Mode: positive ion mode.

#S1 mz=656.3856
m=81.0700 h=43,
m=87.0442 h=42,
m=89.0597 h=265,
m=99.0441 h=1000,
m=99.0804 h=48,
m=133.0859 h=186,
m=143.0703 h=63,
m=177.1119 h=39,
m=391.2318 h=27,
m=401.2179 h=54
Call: Likely formula C30H54O14 ([M+NH4]+, ion C30H58NO14+). Observed at 8.4 min.
Fragment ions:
  143.0703: C7H11O3+
  133.0859: C6H13O3+
  99.0804: C6H11O+
  99.0441: C5H7O2+
  89.0597: C4H9O2+
  87.0442: C4H7O2+
  81.0700: C6H9+

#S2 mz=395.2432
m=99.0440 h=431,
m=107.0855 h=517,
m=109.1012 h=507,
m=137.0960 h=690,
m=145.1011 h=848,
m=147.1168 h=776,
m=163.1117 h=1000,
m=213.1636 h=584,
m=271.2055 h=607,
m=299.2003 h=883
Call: Likely formula C22H34O6 ([M+H]+, ion C22H35O6+). Observed at 8.4 min.
Fragment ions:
  299.2003: C20H27O2+ (C2H8O4 lost)
  271.2055: C19H27O+
  213.1636: C16H21+
  163.1117: C11H15O+
  147.1168: C11H15+
  145.1011: C11H13+
  137.0960: C9H13O+
  109.1012: C8H13+
  107.0855: C8H11+
  99.0440: C5H7O2+

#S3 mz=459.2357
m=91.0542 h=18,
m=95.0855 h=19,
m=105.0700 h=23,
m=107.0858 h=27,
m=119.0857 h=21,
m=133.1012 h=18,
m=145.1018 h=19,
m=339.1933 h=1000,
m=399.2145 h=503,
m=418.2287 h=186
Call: Likely formula C24H36O7 ([M+Na]+, ion C24H36NaO7+). Observed at 8.4 min.
Possible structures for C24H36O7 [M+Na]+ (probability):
  C=C1CC2OC3C4C(CC(C)C(OC(C)=O)C24)C(C)COC3(C)C(OC(C)=O)CC1O 8%
  CC(=O)OC1(C)CCC(=O)C(C)=CC2OC1C1C(C(C)C)C(O)CC(C)(OC(C)=O)C21 (in silico) 3%
  hirsutalin K, C=C1CC2(O)OC(C3C(C(C)C)CCC(C)(OC(C)=O)C32)C(C)(OC(C)=O)CCC1=O 3%
  none of these 86%
Fragment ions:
  399.2145: C22H32NaO5+ (C2H4O2 lost)
  339.1933: C20H28NaO3+

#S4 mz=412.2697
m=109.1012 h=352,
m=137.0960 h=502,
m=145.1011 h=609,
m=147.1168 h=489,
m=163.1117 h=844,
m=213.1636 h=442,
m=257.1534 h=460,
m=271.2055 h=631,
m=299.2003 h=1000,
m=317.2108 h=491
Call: Likely formula C22H34O6 ([M+NH4]+, ion C22H38NO6+). Observed at 8.4 min.
Fragment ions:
  317.2108: C20H29O3+ (C2H9NO3 lost)
  299.2003: C20H27O2+
  271.2055: C19H27O+
  213.1636: C16H21+
  163.1117: C11H15O+
  147.1168: C11H15+
  145.1011: C11H13+
  137.0960: C9H13O+
  109.1012: C8H13+

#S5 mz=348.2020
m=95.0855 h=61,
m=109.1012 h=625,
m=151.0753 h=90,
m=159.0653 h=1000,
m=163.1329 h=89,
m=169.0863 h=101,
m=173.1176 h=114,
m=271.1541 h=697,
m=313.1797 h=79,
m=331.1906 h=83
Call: Likely formula C16H26O7 ([M+NH4]+, ion C16H30NO7+). Observed at 8.4 min.
Fragment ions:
  271.1541: C14H23O5+ (C2H7NO2 lost)
  173.1176: C9H17O3+
  169.0863: C9H13O3+
  163.1329: C8H19O3+
  159.0653: C7H11O4+
  151.0753: C9H11O2+
  109.1012: C8H13+
  95.0855: C7H11+

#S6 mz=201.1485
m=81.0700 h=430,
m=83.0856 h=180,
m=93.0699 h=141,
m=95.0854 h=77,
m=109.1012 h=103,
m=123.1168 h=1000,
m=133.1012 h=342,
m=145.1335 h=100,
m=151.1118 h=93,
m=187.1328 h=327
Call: Likely formula C11H20O3 ([M+H]+, ion C11H21O3+). Observed at 8.5 min.
Possible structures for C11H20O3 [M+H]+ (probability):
  Methyl 9-oxodecanoate, COC(=O)CCCCCCCC(C)=O 43%
  methyl (2S,4S,6R)-2,4,6-trimethyl-7-oxoheptanoate, COC(=O)C(C)CC(C)CC(C)C=O 5%
  none of these 52%
Fragment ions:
  187.1328: C10H19O3+ (CH2 lost)
  151.1118: C10H15O+ (CH6O2 lost)
  133.1012: C10H13+ (CH8O3 lost)
  123.1168: C9H15+ (C2H6O3 lost)
  109.1012: C8H13+ (C3H8O3 lost)
  95.0854: C7H11+
  93.0699: C7H9+
  83.0856: C6H11+
  81.0700: C6H9+

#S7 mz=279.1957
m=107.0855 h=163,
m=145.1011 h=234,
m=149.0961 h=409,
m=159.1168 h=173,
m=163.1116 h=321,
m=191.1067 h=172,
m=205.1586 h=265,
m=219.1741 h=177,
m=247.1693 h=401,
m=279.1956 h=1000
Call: The ion is C17H27O3+. Observed at 8.5 min.
Fragment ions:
  279.1956: C17H27O3+ precursor
  247.1693: C16H23O2+ (CH4O lost)
  219.1741: C15H23O+ (C2H4O2 lost)
  205.1586: C14H21O+ (C3H6O2 lost)
  191.1067: C12H15O2+ (C5H12O lost)
  163.1116: C11H15O+
  159.1168: C12H15+
  149.0961: C10H13O+
  145.1011: C11H13+
  107.0855: C8H11+

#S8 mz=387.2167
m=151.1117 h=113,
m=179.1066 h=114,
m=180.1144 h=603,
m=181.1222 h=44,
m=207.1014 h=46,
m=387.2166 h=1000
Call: The ion is C23H31O5+. Observed at 8.6 min.
Fragment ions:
  387.2166: C23H31O5+ precursor
  207.1014: C12H15O3+
  181.1222: C11H17O2+
  180.1144: C11H16O2+•
  179.1066: C11H15O2+
  151.1117: C10H15O+

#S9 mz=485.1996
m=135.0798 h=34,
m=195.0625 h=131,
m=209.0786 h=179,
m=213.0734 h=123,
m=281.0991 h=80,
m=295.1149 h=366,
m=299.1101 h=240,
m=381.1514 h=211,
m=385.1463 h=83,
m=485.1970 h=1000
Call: Likely formula C21H34O11 ([M+Na]+, ion C21H34NaO11+). Observed at 8.6 min.
Possible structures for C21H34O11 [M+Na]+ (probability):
  COC(=O)CC(C)OC(=O)CC(C)OC(=O)CC(C)OC(=O)CC(C)OC(=O)CC(C)O (in silico) 23%
  none of these 77%
Fragment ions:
  485.1970: C21H34NaO11+ precursor
  385.1463: C16H26NaO9+
  381.1514: C17H26NaO8+
  299.1101: C12H20NaO7+
  295.1149: C13H20NaO6+
  281.0991: C12H18NaO6+
  213.0734: C8H14NaO5+
  209.0786: C9H14NaO4+
  195.0625: C8H12NaO4+
  135.0798: C9H11O+

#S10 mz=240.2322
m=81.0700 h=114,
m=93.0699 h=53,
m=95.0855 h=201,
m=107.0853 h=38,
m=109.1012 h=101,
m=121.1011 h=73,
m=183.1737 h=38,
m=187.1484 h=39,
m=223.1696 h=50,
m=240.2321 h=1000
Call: The ion is C15H30NO+. Observed at 8.6 min.
Fragment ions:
  240.2321: C15H30NO+ precursor
  183.1737: C12H23O+ (C3H7N lost)
  121.1011: C9H13+
  109.1012: C8H13+
  107.0853: C8H11+
  95.0855: C7H11+
  93.0699: C7H9+
  81.0700: C6H9+

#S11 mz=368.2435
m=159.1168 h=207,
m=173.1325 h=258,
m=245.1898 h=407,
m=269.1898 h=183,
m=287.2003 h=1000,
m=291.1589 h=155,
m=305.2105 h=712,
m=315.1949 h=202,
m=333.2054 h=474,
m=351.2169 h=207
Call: Likely formula C20H30O5 ([M+NH4]+, ion C20H34NO5+). Observed at 8.6 min.
Fragment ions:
  351.2169: C20H31O5+ (NH3 lost)
  333.2054: C20H29O4+ (H2O + NH3 lost)
  315.1949: C20H27O3+ (2 H2O + NH3 lost)
  305.2105: C19H29O3+ (CH5NO2 lost)
  291.1589: C17H23O4+ (C3H11NO lost)
  287.2003: C19H27O2+ (CH7NO3 lost)
  269.1898: C19H25O+ (CH9NO4 lost)
  245.1898: C17H25O+
  173.1325: C13H17+
  159.1168: C12H15+

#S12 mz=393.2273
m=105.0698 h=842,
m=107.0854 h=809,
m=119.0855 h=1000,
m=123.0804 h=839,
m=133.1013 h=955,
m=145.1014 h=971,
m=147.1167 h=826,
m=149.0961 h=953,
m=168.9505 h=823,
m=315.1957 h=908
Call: The ion is C22H33O6+. Observed at 8.7 min.
Fragment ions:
  315.1957: C20H27O3+ (C2H6O3 lost)
  149.0961: C10H13O+
  147.1167: C11H15+
  145.1014: C11H13+
  133.1013: C10H13+
  123.0804: C8H11O+
  119.0855: C9H11+
  107.0854: C8H11+
  105.0698: C8H9+

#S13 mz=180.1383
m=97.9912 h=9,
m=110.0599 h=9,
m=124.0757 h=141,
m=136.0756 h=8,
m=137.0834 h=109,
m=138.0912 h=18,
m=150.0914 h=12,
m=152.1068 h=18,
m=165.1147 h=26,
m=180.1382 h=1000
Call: The ion is C11H18NO+. Observed at 8.7 min.
Fragment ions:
  180.1382: C11H18NO+ precursor
  165.1147: C10H15NO+•
  152.1068: C9H14NO+ (C2H4 lost)
  150.0914: C9H12NO+ (C2H6 lost)
  138.0912: C8H12NO+ (C3H6 lost)
  137.0834: C8H11NO+•
  136.0756: C8H10NO+ (C3H8 lost)
  124.0757: C7H10NO+ (C4H8 lost)
  110.0599: C6H8NO+ (C5H10 lost)

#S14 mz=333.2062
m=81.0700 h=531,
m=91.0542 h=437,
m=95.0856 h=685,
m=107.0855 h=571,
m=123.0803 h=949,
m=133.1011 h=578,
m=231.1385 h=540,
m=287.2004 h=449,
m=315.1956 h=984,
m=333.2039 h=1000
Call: Unknown. Observed at 8.7 min.

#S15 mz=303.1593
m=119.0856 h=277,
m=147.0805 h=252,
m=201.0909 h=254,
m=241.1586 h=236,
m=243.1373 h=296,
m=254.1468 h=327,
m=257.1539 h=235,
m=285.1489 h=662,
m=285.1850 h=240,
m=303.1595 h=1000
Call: The ion is C18H23O4+. Observed at 8.7 min.
Fragment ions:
  303.1595: C18H23O4+ precursor
  285.1489: C18H21O3+ (H2O lost)
  257.1539: C17H21O2+ (CH2O2 lost)
  243.1373: C16H19O2+ (C2H4O2 lost)
  241.1586: C17H21O+ (CH2O3 lost)
  201.0909: C13H13O2+
  147.0805: C10H11O+
  119.0856: C9H11+

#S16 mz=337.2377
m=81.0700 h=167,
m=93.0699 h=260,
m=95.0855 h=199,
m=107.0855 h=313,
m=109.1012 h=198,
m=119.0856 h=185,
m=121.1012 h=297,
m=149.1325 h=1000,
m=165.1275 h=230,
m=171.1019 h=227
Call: The ion is C20H33O4+. Observed at 8.8 min.
Fragment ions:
  171.1019: C9H15O3+
  165.1275: C11H17O+
  149.1325: C11H17+
  121.1012: C9H13+
  119.0856: C9H11+
  109.1012: C8H13+
  107.0855: C8H11+
  95.0855: C7H11+
  93.0699: C7H9+
  81.0700: C6H9+

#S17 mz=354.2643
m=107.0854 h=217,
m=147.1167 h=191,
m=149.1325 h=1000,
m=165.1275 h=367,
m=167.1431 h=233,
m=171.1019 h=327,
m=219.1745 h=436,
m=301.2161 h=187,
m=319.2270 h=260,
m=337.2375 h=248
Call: Likely formula C20H32O4 ([M+NH4]+, ion C20H36NO4+). Observed at 8.8 min.
Fragment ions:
  337.2375: C20H33O4+ (NH3 lost)
  319.2270: C20H31O3+ (H2O + NH3 lost)
  301.2161: C20H29O2+ (2 H2O + NH3 lost)
  219.1745: C15H23O+
  171.1019: C9H15O3+
  167.1431: C11H19O+
  165.1275: C11H17O+
  149.1325: C11H17+
  147.1167: C11H15+
  107.0854: C8H11+

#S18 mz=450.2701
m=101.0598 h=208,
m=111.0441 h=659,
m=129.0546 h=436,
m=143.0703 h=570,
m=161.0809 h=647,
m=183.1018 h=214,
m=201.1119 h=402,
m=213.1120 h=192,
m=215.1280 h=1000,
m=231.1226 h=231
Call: Likely formula C21H36O9 ([M+NH4]+, ion C21H40NO9+). Observed at 8.8 min.
Fragment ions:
  231.1226: C11H19O5+
  215.1280: C11H19O4+
  213.1120: C11H17O4+
  201.1119: C10H17O4+
  183.1018: C10H15O3+
  161.0809: C7H13O4+
  143.0703: C7H11O3+
  129.0546: C6H9O3+
  111.0441: C6H7O2+
  101.0598: C5H9O2+

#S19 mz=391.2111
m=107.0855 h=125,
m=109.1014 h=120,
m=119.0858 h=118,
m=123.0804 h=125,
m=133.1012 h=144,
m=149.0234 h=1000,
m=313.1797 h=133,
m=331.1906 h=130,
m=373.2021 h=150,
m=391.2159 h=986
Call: Not annotated. Observed at 8.9 min.

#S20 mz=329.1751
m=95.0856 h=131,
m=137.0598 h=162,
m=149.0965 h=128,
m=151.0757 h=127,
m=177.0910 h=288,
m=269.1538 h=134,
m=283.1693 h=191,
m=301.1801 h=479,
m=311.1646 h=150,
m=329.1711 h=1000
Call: Unknown. Observed at 8.9 min.

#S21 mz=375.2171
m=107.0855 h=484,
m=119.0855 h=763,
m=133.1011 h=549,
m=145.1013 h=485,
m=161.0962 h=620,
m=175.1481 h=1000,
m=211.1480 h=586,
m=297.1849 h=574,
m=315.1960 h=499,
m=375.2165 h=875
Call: The ion is C22H31O5+. Observed at 8.9 min.
Possible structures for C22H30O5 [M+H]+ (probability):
  C=C(C)C1C=CC(C)C(=O)C2CC(C)C(OC(C)=O)C2=CC(C)(O)C(=O)C1 6%
  CC(=O)OC1C2=CC(C)C(=O)CC3C(C=C(C)C(=O)C2(O)CC1C)C3(C)C 5%
  none of these 89%
Fragment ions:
  375.2165: C22H31O5+ precursor
  315.1960: C20H27O3+ (C2H4O2 lost)
  297.1849: C20H25O2+ (C2H6O3 lost)
  211.1480: C16H19+
  175.1481: C13H19+
  161.0962: C11H13O+
  145.1013: C11H13+
  133.1011: C10H13+
  119.0855: C9H11+
  107.0855: C8H11+

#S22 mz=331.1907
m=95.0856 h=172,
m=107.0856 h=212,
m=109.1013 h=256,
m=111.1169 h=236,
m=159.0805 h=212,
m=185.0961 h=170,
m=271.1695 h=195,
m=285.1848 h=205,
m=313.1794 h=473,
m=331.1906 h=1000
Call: The ion is C20H27O4+. Observed at 9.0 min.
Fragment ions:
  331.1906: C20H27O4+ precursor
  313.1794: C20H25O3+ (H2O lost)
  285.1848: C19H25O2+ (CH2O2 lost)
  271.1695: C18H23O2+ (C2H4O2 lost)
  185.0961: C13H13O+
  159.0805: C11H11O+
  111.1169: C8H15+
  109.1013: C8H13+
  107.0856: C8H11+
  95.0856: C7H11+

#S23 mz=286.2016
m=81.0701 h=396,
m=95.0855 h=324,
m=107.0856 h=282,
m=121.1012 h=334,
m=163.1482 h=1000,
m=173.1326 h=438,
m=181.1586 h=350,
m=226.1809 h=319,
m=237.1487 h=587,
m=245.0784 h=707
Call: The ion is C15H28NO4+. Observed at 9.0 min.
Fragment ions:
  237.1487: C14H21O3+ (CH7NO lost)
  226.1809: C13H24NO2+ (C2H4O2 lost)
  181.1586: C12H21O+
  173.1326: C13H17+
  163.1482: C12H19+
  121.1012: C9H13+
  107.0856: C8H11+
  95.0855: C7H11+
  81.0701: C6H9+

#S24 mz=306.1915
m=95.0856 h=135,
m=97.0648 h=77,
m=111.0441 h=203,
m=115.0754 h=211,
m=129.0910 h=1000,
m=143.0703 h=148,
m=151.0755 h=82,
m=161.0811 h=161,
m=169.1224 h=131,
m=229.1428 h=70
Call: The ion is C14H28NO6+. Observed at 9.0 min.
Fragment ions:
  229.1428: C12H21O4+ (C2H7NO2 lost)
  169.1224: C10H17O2+
  161.0811: C7H13O4+
  151.0755: C9H11O2+
  143.0703: C7H11O3+
  129.0910: C7H13O2+
  115.0754: C6H11O2+
  111.0441: C6H7O2+
  97.0648: C6H9O+
  95.0856: C7H11+

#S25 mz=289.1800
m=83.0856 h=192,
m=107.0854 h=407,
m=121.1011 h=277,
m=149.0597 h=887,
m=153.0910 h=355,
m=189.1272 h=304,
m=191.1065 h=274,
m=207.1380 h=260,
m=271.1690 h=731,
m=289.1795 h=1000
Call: The ion is C18H25O3+. Observed at 9.0 min.
Fragment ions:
  289.1795: C18H25O3+ precursor
  271.1690: C18H23O2+ (H2O lost)
  207.1380: C13H19O2+ (C5H6O lost)
  191.1065: C12H15O2+ (C6H10O lost)
  189.1272: C13H17O+
  153.0910: C9H13O2+
  149.0597: C9H9O2+
  121.1011: C9H13+
  107.0854: C8H11+
  83.0856: C6H11+

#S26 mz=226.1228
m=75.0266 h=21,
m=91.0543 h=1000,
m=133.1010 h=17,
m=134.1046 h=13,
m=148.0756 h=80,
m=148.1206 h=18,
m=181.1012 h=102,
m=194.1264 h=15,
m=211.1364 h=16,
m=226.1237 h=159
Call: The ion is C15H16NO+. Observed at 9.1 min.
Fragment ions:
  226.1237: C15H16NO+ precursor
  181.1012: C14H13+ (CH3NO lost)
  148.0756: C9H10NO+ (C6H6 lost)
  91.0543: C7H7+

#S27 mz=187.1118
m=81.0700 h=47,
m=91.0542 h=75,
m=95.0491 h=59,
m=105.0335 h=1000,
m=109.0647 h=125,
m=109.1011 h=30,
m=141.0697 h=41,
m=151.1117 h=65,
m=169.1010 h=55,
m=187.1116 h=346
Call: The ion is C13H15O+. Observed at 9.1 min.
Fragment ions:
  187.1116: C13H15O+ precursor
  169.1010: C13H13+ (H2O lost)
  141.0697: C11H9+ (C2H6O lost)
  109.0647: C7H9O+ (C6H6 lost)
  105.0335: C7H5O+ (C6H10 lost)
  95.0491: C6H7O+ (C7H8 lost)
  91.0542: C7H7+ (C6H8O lost)
  81.0700: C6H9+

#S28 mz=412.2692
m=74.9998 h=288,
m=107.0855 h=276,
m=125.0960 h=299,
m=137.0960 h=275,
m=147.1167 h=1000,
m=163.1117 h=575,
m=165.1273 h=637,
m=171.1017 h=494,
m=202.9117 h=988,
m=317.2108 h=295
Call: Likely formula C22H34O6 ([M+NH4]+, ion C22H38NO6+). Observed at 9.1 min.
Fragment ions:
  317.2108: C20H29O3+ (C2H9NO3 lost)
  171.1017: C9H15O3+
  165.1273: C11H17O+
  163.1117: C11H15O+
  147.1167: C11H15+
  137.0960: C9H13O+
  125.0960: C8H13O+
  107.0855: C8H11+

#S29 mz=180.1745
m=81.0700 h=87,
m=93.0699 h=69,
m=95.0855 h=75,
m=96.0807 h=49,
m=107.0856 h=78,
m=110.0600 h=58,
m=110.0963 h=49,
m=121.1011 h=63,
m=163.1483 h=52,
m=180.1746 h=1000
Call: The ion is C12H22N+. Possibly formed in the source. Observed at 9.1 min.
Fragment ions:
  180.1746: C12H22N+ precursor
  163.1483: C12H19+ (NH3 lost)
  121.1011: C9H13+ (C3H9N lost)
  110.0963: C7H12N+ (C5H10 lost)
  107.0856: C8H11+ (C4H11N lost)
  96.0807: C6H10N+ (C6H12 lost)
  95.0855: C7H11+ (C5H11N lost)
  93.0699: C7H9+ (C5H13N lost)
  81.0700: C6H9+ (C6H13N lost)

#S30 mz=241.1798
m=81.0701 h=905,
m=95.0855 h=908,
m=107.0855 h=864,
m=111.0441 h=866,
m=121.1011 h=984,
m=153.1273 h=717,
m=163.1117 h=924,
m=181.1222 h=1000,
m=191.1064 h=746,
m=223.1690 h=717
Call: The ion is C14H25O3+. Observed at 9.1 min.
Fragment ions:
  223.1690: C14H23O2+ (H2O lost)
  181.1222: C11H17O2+ (C3H8O lost)
  163.1117: C11H15O+ (C3H10O2 lost)
  153.1273: C10H17O+ (C4H8O2 lost)
  121.1011: C9H13+
  111.0441: C6H7O2+
  107.0855: C8H11+
  95.0855: C7H11+
  81.0701: C6H9+

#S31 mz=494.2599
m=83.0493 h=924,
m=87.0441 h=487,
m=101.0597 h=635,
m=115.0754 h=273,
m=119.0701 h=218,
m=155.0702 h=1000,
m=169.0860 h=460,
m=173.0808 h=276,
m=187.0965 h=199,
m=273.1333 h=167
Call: Likely formula C22H36O11 ([M+NH4]+, ion C22H40NO11+). Observed at 9.2 min.
Fragment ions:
  273.1333: C13H21O6+
  187.0965: C9H15O4+
  173.0808: C8H13O4+
  169.0860: C9H13O3+
  155.0702: C8H11O3+
  119.0701: C5H11O3+
  115.0754: C6H11O2+
  101.0597: C5H9O2+
  87.0441: C4H7O2+
  83.0493: C5H7O+

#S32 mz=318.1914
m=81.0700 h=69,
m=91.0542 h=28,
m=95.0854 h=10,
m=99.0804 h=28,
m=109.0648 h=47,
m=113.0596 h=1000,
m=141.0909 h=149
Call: Likely formula C15H24O6 ([M+NH4]+, ion C15H28NO6+). Observed at 9.2 min.
Fragment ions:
  141.0909: C8H13O2+
  113.0596: C6H9O2+
  109.0648: C7H9O+
  81.0700: C6H9+

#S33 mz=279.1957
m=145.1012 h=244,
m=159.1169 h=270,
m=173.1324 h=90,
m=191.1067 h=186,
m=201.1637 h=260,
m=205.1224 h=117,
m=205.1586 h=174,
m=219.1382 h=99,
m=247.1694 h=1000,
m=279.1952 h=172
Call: The ion is C17H27O3+. Observed at 9.2 min.
Fragment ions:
  279.1952: C17H27O3+ precursor
  247.1694: C16H23O2+ (CH4O lost)
  219.1382: C14H19O2+ (C3H8O lost)
  205.1586: C14H21O+ (C3H6O2 lost)
  205.1224: C13H17O2+ (C4H10O lost)
  201.1637: C15H21+ (C2H6O3 lost)
  191.1067: C12H15O2+ (C5H12O lost)
  173.1324: C13H17+
  159.1169: C12H15+
  145.1012: C11H13+

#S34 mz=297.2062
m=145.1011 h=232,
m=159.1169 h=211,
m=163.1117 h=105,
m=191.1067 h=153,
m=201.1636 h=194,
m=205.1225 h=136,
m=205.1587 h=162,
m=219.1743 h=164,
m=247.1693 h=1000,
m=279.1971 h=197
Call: The ion is C17H29O4+. Observed at 9.2 min.
Fragment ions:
  247.1693: C16H23O2+ (CH6O2 lost)
  219.1743: C15H23O+ (C2H6O3 lost)
  205.1587: C14H21O+ (C3H8O3 lost)
  201.1636: C15H21+ (C2H8O4 lost)
  163.1117: C11H15O+
  159.1169: C12H15+
  145.1011: C11H13+

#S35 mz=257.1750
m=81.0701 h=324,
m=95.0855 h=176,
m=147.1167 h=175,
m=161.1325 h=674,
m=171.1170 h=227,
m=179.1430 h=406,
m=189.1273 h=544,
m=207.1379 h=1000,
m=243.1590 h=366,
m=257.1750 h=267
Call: Likely formula C14H24O4 ([M+H]+, ion C14H25O4+). Observed at 9.2 min.
Fragment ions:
  257.1750: C14H25O4+ precursor
  243.1590: C13H23O4+ (CH2 lost)
  207.1379: C13H19O2+ (CH6O2 lost)
  189.1273: C13H17O+ (CH8O3 lost)
  179.1430: C12H19O+ (C2H6O3 lost)
  171.1170: C13H15+ (CH10O4 lost)
  161.1325: C12H17+ (C2H8O4 lost)
  147.1167: C11H15+
  95.0855: C7H11+
  81.0701: C6H9+

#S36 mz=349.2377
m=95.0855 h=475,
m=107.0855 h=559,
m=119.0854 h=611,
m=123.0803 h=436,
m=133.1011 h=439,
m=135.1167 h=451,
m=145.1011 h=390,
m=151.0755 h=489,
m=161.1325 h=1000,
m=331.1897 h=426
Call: Likely formula C21H32O4 ([M+H]+, ion C21H33O4+). Observed at 9.2 min.
Fragment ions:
  161.1325: C12H17+
  151.0755: C9H11O2+
  145.1011: C11H13+
  135.1167: C10H15+
  133.1011: C10H13+
  123.0803: C8H11O+
  119.0854: C9H11+
  107.0855: C8H11+
  95.0855: C7H11+

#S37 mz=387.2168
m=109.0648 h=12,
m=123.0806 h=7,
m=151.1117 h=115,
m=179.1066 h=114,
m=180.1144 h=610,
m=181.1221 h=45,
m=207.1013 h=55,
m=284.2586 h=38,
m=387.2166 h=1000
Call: The ion is C23H31O5+. Class: Pyrans. Observed at 9.3 min.
Fragment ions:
  387.2166: C23H31O5+ precursor
  207.1013: C12H15O3+
  181.1221: C11H17O2+
  180.1144: C11H16O2+•
  179.1066: C11H15O2+
  151.1117: C10H15O+

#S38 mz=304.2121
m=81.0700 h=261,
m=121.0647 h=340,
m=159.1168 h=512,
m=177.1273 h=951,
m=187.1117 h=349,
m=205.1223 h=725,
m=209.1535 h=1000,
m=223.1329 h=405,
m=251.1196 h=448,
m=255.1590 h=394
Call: Likely formula C15H26O5 ([M+NH4]+, ion C15H30NO5+). Observed at 9.3 min.
Fragment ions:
  255.1590: C14H23O4+ (CH7NO lost)
  223.1329: C13H19O3+ (C2H11NO2 lost)
  209.1535: C13H21O2+ (C2H9NO3 lost)
  205.1223: C13H17O2+ (C2H13NO3 lost)
  187.1117: C13H15O+
  177.1273: C12H17O+
  159.1168: C12H15+
  121.0647: C8H9O+
  81.0700: C6H9+

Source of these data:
Source given for the study: environmental samples
MS platform: Q Exactive
Preparation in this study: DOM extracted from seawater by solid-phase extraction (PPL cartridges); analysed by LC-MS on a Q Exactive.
Method: Q Exactive LC-MS
Setting: coral reef
Extract: solid-phase extraction (PPL)
Material: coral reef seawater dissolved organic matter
Title: DOM - Curacao Coral Reef
